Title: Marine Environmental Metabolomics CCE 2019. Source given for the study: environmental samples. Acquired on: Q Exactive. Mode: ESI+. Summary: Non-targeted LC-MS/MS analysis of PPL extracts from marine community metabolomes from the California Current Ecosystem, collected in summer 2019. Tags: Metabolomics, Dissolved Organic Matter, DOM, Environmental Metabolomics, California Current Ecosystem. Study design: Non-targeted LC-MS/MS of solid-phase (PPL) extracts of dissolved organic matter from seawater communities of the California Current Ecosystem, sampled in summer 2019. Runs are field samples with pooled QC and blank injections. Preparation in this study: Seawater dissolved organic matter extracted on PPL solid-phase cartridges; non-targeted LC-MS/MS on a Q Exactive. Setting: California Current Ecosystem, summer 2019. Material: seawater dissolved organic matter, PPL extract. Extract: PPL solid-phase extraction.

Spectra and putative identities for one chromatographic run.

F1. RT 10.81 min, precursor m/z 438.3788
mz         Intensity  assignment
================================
83.0862    195        C6H11+
85.1018    892        C6H13+
87.0447    95         C4H7O2+
89.0603    999
97.1018    88         C7H13+
99.1174    81         C7H15+
107.0710   41         C4H11O3+
111.0444   62         C6H7O2+
115.0757   39
117.0914   35
131.1067   214        C7H15O2+
133.0861   367
141.1638   36
147.1016   57         C7H15O3+
149.1171   75         C7H17O3+
151.0967   32
157.1224   302        C9H17O2+
158.1258   198
159.1280   109
177.1121   58
229.2159   88
239.1489   238        C10H23O6+
287.2579   182
421.3526   295        C23H49O6+
-> C23H52NO6+; most likely C23H48O6 as [M+NH4]+. No structure assigned. Likely class: Organooxygen compounds. Estimated probability 0.96.

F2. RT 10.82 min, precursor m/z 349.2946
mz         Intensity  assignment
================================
85.1017    195        C6H13+
89.0602    999
107.0708   53         C4H11O3+
109.1015   72         C8H13+
133.0861   378
151.0968   59         C6H15O4+
161.0958   47
177.1125   68
195.1227   215        C8H19O5+
-> C19H41O5+; most likely C19H40O5 as [M+H]+. No structure assigned. Likely class: Organooxygen compounds. Estimated probability 0.97.
Ranked candidates for C19H40O5 [M+H]+: 0.30 2-[2-[2-(2-undecoxyethoxy)ethoxy]ethoxy]ethanol, CCCCCCCCCCCOCCOCCOCCOCCO | 0.06 2-[2-[2-[2-(3-methyldecoxy)ethoxy]ethoxy]ethoxy]ethanol, CCCCCCCC(C)CCOCCOCCOCCOCCO | 0.05 2-[2-[2-[2-(2-methyldecoxy)ethoxy]ethoxy]ethoxy]ethanol, CCCCCCCCC(C)COCCOCCOCCOCCO | 0.04 2-[2-[2-[2-(9-methyldecoxy)ethoxy]ethoxy]ethoxy]ethanol, CC(C)CCCCCCCCOCCOCCOCCOCCO | 0.03 2-[2-[2-[2-(4-methyldecoxy)ethoxy]ethoxy]ethoxy]ethanol, CCCCCCC(C)CCCOCCOCCOCCOCCO | 0.52 something else

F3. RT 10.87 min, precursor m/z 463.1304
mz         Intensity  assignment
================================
91.0580    155        C4H11S+
149.0449   124
167.0556   157
223.0637   563
225.0430   521
227.0219   159
268.9784   48
281.0511   106        C16H11NO2S+•
283.0298   147        C15H9NO3S+•
285.0110   121
297.0834   37
299.0617   999        C16H13NO3S+•
355.0702   183        C19H10F3N2O2+
359.0277   49
-> [M+H-2H2O]+ of C23H25F3N2O5S; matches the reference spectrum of CC1CN(c2ccc(OC(F)(F)F)cc2)CC(C)N1S(=O)(=O)c1cccc2c1CC(C(=O)O)C2.

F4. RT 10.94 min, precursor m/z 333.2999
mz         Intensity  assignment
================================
81.0704    92         C6H9+
83.0861    291        C6H11+
85.1017    999        C6H13+
89.0604    325
95.0861    44         C7H11+
97.1016    77         C7H13+
99.1174    56         C7H15+
104.9683   34
105.0702   48         C8H9+
107.0861   57         C8H11+
109.1012   35
117.0909   47         C6H13O2+
119.0859   41         C9H11+
121.1012   62         C9H13+
133.0861   44
133.1012   47         C10H13+
135.1167   38
147.1168   43         C11H15+
149.0957   53
151.0963   239        C6H15O4+
165.1277   41         C11H17O+
191.1431   47
199.1480   38
255.2105   94
273.2212   104
301.2139   31
314.3778   30
318.0264   33
-> C19H41O4+; most likely C19H40O4 as [M+H]+. No structure assigned. Estimated probability 0.91.
Ranked candidates for C19H40O4 [M+H]+: 0.26 1-[1-(1-decoxypropan-2-yloxy)propan-2-yloxy]propan-2-ol, CCCCCCCCCCOCC(C)OCC(C)OCC(C)O | 0.11 2-[2-(2-tridecoxyethoxy)ethoxy]ethanol, CCCCCCCCCCCCCOCCOCCOCCO | 0.03 CC(CO)OCC(C)OCC(C)OC(C)(C)C(C)CC(C)(C)C | 0.60 something else

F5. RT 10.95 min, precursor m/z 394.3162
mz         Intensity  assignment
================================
85.1018    107        C6H13+
87.0446    42         C4H7O2+
89.0603    296        C4H9O2+
103.0758   30
117.0549   999        C5H9O3+
133.0861   96         C6H13O3+
163.0964   58         C7H15O4+
195.1228   120        C8H19O5+
223.1176   165        C9H19O6+
243.2319   42         C15H31O2+
377.3253   43
-> C20H44NO6+; most likely C20H40O6 as [M+NH4]+. No structure assigned. Likely class: Carboxylic acids and derivatives. Estimated probability 0.99.
Ranked candidates for C20H40O6 [M+NH4]+: 0.12 CCCCCCCCCCCOCCOCCOCCOCC(=O)OC (in silico) | 0.88 something else

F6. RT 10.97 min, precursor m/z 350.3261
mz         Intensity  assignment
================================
85.1017    117        C6H13+
87.0446    74         C4H7O2+
89.0602    189
103.0758   60         C5H11O2+
107.0706   47         C4H11O3+
117.0549   999        C5H9O3+
119.0705   31
133.0860   48
151.0965   158        C6H15O4+
179.0914   157
-> C19H44NO4+; most likely C19H40O4 as [M+NH4]+. No structure assigned. Likely class: Organooxygen compounds. Estimated probability 0.97.
Ranked candidates for C19H40O4 [M+NH4]+: 0.48 2-[2-(2-tridecoxyethoxy)ethoxy]ethanol, CCCCCCCCCCCCCOCCOCCOCCO | 0.52 something else

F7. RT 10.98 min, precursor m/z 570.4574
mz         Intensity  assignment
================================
85.1018    40         C6H13+
87.0447    60         C4H7O2+
89.0602    999        C4H9O2+
133.0860   683        C6H13O3+
177.1124   194        C8H17O4+
283.1743   52
371.2280   237        C16H35O9+
-> C29H64NO9+; most likely C29H60O9 as [M+NH4]+. No structure assigned. Likely class: Organooxygen compounds. Estimated probability 0.96.
Ranked candidates for C29H60O9 [M+NH4]+: 0.26 CCCCCCCCCCCC(C)OCCOCCOCCOCCOCCOCCOCCOCCO | 0.14 CCCCCCCCCCCCCOCCOCCOCCOCCOCCOCCOCCOCCO | 0.04 CCCCCCCCCCC(CC)OCCOCCOCCOCCOCCOCCOCCOCCO (in silico) | 0.03 CCCCCCC(CCCCCC)OCCOCCOCCOCCOCCOCCOCCOCCO (in silico) | 0.53 something else

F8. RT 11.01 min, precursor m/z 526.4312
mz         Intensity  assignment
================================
76.0400    78
87.0447    37
89.0603    999
133.0861   778
177.1122   178
239.1480   43
283.1760   39
327.2014   457        C14H31O8+
-> C27H60NO8+; most likely C27H56O8 as [M+NH4]+. No structure assigned. Likely class: Organooxygen compounds. Estimated probability 0.99.
Ranked candidates for C27H56O8 [M+NH4]+: 0.19 CCCCCCCCCCCCCOCCOCCOCCOCCOCCOCCOCCO | 0.10 CCCCCCCCCCCC(C)OCCOCCOCCOCCOCCOCCOCCO (in silico) | 0.71 something else

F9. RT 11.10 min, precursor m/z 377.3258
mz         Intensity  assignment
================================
85.1018    140        C6H13+
89.0603    999
107.0707   52         C4H11O3+
133.0860   376
151.0966   68         C6H15O4+
177.1123   55
195.1228   217        C8H19O5+
377.3262   52         precursor
-> C21H45O5+; most likely C21H44O5 as [M+H]+. No structure assigned. Likely class: Organooxygen compounds. Estimated probability 0.98.
Ranked candidates for C21H44O5 [M+H]+: 0.43 2-[2-[2-(2-tridecoxyethoxy)ethoxy]ethoxy]ethanol, CCCCCCCCCCCCCOCCOCCOCCOCCO | 0.05 2-[2-[2-[2-(11-methyldodecoxy)ethoxy]ethoxy]ethoxy]ethanol, CC(C)CCCCCCCCCCOCCOCCOCCOCCO | 0.52 something else

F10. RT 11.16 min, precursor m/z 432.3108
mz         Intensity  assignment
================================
81.0704    69         C6H9+
89.0601    206
91.0545    65         C7H7+
95.0863    113        C7H11+
98.0969    130        C6H12N+
105.0700   57         C8H9+
107.0858   113        C8H11+
109.1015   165        C8H13+
111.0809   78         C7H11O+
119.0857   412        C9H11+
121.1016   125        C9H13+
133.0862   195
133.1016   87         C10H13+
135.0806   136        C9H11O+
135.1166   105        C10H15+
147.0806   69         C10H11O+
147.1167   88         C11H15+
149.0963   65         C10H13O+
149.1326   114        C11H17+
151.1121   95         C10H15O+
159.1168   66         C12H15+
161.1327   71         C12H17+
179.1431   118        C12H19O+
189.0901   63
231.1764   57
396.2909   186        C26H38NO2+
414.3004   999        C26H40NO3+
432.3114   564        precursor
-> Composition C26H42NO4+; not identified further. Estimated probability 0.99.
Ranked candidates for C26H41NO4 [M+H]+: 0.06 CC(CCC(=O)OCCN)C1CCC2C3C(=O)CC4CC(=O)CCC4(C)C3CCC12C | 0.04 CC(CCC(=O)NCC(=O)O)C1CCC2C3CC=C4CC(O)CCC4(C)C3CCC12C | 0.90 something else

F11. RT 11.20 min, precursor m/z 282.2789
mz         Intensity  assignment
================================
79.0548    68         C6H7+
81.0704    303        C6H9+
83.0861    470        C6H11+
85.1017    85         C6H13+
86.0605    78         C4H8NO+
93.0703    125        C7H9+
95.0860    363        C7H11+
97.0652    154        C6H9O+
97.1016    498        C7H13+
100.0761   175        C5H10NO+
107.0858   168        C8H11+
109.1015   209        C8H13+
111.0807   162        C7H11O+
111.1171   244        C8H15+
114.0916   215        C6H12NO+
121.1013   263        C9H13+
123.1170   100        C9H15+
125.0962   112        C8H13O+
128.1070   118        C7H14NO+
135.1168   313        C10H15+
139.1117   82         C9H15O+
142.1225   68         C8H16NO+
149.1324   214        C11H17+
163.1480   130
177.1638   79
247.2419   442        C18H31+
265.2523   350
282.2789   999        precursor
-> Composition C18H36NO+; not identified further. Likely class: Fatty Acyls. Possibly formed in the source. Estimated probability 1.00.

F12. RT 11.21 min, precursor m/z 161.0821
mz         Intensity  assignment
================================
79.0297    136        C4H3N2+
93.0452    211        C5H5N2+
95.0609    33
107.0606   41         C6H7N2+
119.0608   45         C7H7N2+
120.0559   775        C6H6N3+
121.0637   865        C6H7N3+•
134.0716   152        C7H8N3+
138.0662   169
161.0823   999        precursor
-> Composition C8H9N4+; not identified further. Estimated probability 1.00.

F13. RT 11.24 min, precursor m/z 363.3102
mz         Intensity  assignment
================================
85.1016    180        C6H13+
89.0602    999
107.0705   49         C4H11O3+
133.0860   355
151.0963   48         C6H15O4+
177.1123   66
195.1227   166        C8H19O5+
348.0531   48
363.3148   37         precursor
-> Composition C20H43O5+; not identified further. Estimated probability 1.00.

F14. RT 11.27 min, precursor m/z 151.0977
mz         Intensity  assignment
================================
81.0454    52         C4H5N2+
82.0658    37         C5H8N+
83.0610    113        C4H7N2+
84.0562    52         C3H6N3+
93.0452    56         C5H5N2+
95.0609    28
107.0605   40         C6H7N2+
108.0560   24
109.0645   41
109.0764   109        C6H9N2+
110.0717   592        C5H8N3+
111.0794   743
122.0714   29
124.0871   195        C6H10N3+
134.0714   155        C7H8N3+
151.0977   999        precursor
-> Composition C7H11N4+; not identified further. Estimated probability 0.99.

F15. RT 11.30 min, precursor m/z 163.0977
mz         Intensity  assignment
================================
81.0453    337        C4H5N2+
82.0531    341
95.0608    124        C5H7N2+
97.0765    160        C5H9N2+
121.0761   50         C7H9N2+
122.0715   999        C6H8N3+
123.0793   336        C6H9N3+•
136.0870   486        C7H10N3+
140.0819   132
163.0979   905        precursor
-> Composition C8H11N4+; not identified further. Estimated probability 1.00.

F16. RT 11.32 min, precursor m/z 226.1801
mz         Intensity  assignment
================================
79.0549    222        C6H7+
81.0705    817        C6H9+
83.0862    144        C6H11+
91.0547    171        C7H7+
93.0704    381        C7H9+
95.0860    817        C7H11+
97.0654    133        C6H9O+
107.0859   555        C8H11+
109.1015   127        C8H13+
111.0811   114        C7H11O+
114.9565   288
115.9643   159
116.9721   214
117.9800   340
121.1012   207        C9H13+
131.0857   527        C10H11+
132.9671   123
139.9880   115
143.9590   102
145.1013   106
147.1170   178        C11H15+
149.1327   258        C11H17+
161.9697   524
163.1480   325        C12H19+
173.1326   999        C13H17+
191.1431   254        C13H19O+
209.1536   267        C13H21O2+
226.1802   310        precursor
-> Composition C13H24NO2+; not identified further. Estimated probability 1.00.

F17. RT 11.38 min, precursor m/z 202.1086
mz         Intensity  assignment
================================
79.0297    123        C4H3N2+
93.0453    110        C5H5N2+
120.0558   247        C6H6N3+
121.0636   62
134.0715   89         C7H8N3+
136.0871   54         C7H10N3+
142.1590   44
150.0659   33
161.0822   999        C8H9N4+
162.0897   60
175.0976   82         C9H11N4+
179.0928   168
202.1087   435        precursor
-> Composition C10H12N5+; not identified further. Estimated probability 0.99.

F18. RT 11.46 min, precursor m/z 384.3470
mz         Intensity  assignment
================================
81.0704    164        C6H9+
83.0861    239        C6H11+
85.1018    56         C6H13+
93.0704    62         C7H9+
95.0860    168        C7H11+
97.0653    64         C6H9O+
97.1016    260        C7H13+
100.0761   74         C5H10NO+
107.0859   79         C8H11+
109.1015   134        C8H13+
111.0808   70         C7H11O+
111.1172   120        C8H15+
114.0916   100        C6H12NO+
121.1014   116        C9H13+
123.1170   74         C9H15+
125.0962   53         C8H13O+
125.1326   36
128.1071   63         C7H14NO+
135.1169   148        C10H15+
137.1326   37
139.1117   47         C9H15O+
142.1228   42         C8H16NO+
149.1325   116        C11H17+
163.1479   68         C12H19+
177.1636   42         C13H21+
303.3045   222        C22H39+
321.3150   339        C22H41O+
338.3416   999        C22H44NO+
-> C23H46NO3+; most likely C23H45NO3 as [M+H]+. No structure assigned. Estimated probability 0.98.
Ranked candidates for C23H45NO3 [M+H]+: 0.14 23-amino-23-oxotricosanoic acid, NC(=O)CCCCCCCCCCCCCCCCCCCCCC(=O)O | 0.86 something else

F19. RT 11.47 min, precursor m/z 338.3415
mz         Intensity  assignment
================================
79.0549    97         C6H7+
81.0705    450        C6H9+
83.0862    639        C6H11+
85.1017    180        C6H13+
86.0606    117        C4H8NO+
93.0704    187        C7H9+
95.0860    511        C7H11+
97.0653    190        C6H9O+
97.1016    748        C7H13+
100.0762   224        C5H10NO+
107.0859   239        C8H11+
109.1015   342        C8H13+
111.0806   201        C7H11O+
111.1171   322        C8H15+
114.0916   225        C6H12NO+
121.1014   324        C9H13+
123.1171   160        C9H15+
125.0964   149        C8H13O+
128.1072   154        C7H14NO+
135.1169   380        C10H15+
139.1116   125        C9H15O+
142.1228   99         C8H16NO+
149.1324   255        C11H17+
163.1482   178        C12H19+
177.1638   95         C13H21+
303.3044   377
321.3153   411        C22H41O+
338.3417   999        precursor
-> Composition C22H44NO+; not identified further. Likely class: Fatty Acyls. Estimated probability 1.00. Possibly an in-source product of F18.

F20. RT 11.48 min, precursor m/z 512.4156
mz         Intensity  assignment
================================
85.1018    150        C6H13+
87.0444    36         C4H7O2+
89.0603    999        C4H9O2+
97.1018    52         C7H13+
117.0913   48         C6H13O2+
133.0860   492        C6H13O3+
177.1121   118        C8H17O4+
257.2476   61         C16H33O2+
301.2749   36
327.2009   67
495.3892   116        C26H55O8+
-> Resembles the [M+NH4]+ spectrum of Polidocanol (CCCCCCCCCCCCOCCOCCOCCOCCOCCOCCOCCOCCOCCO, m/z 600.4681); the precursor differs by -C4H8O2. So [M+NH4]+ of C26H54O8. The formula is firmer than the structure.

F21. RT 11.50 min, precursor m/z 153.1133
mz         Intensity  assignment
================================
83.0610    35
85.0766    149        C4H9N2+
95.0609    236        C5H7N2+
97.0765    37
109.0764   91         C6H9N2+
110.0716   339        C5H8N3+
111.0797   197
111.0919   293        C6H11N2+
112.0872   999        C5H10N3+
126.1027   53         C6H12N3+
136.0869   383        C7H10N3+
153.1133   753        precursor
-> Composition C7H13N4+; not identified further. Estimated probability 1.00.

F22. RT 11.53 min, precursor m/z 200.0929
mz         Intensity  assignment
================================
77.0138    40
81.0452    45         C4H5N2+
105.0450   31
109.0401   332
118.0403   479        C6H4N3+
120.0555   73         C6H6N3+
122.0712   55         C6H8N3+
132.0559   184        C7H6N3+
133.0636   293        C7H7N3+•
136.0505   717
138.0656   40
150.0658   55
159.0666   920        C8H7N4+
160.0744   999        C8H8N4+•
173.0825   168        C9H9N4+
177.0771   100
200.0928   884        precursor
-> Composition C10H10N5+; not identified further. Estimated probability 0.93.
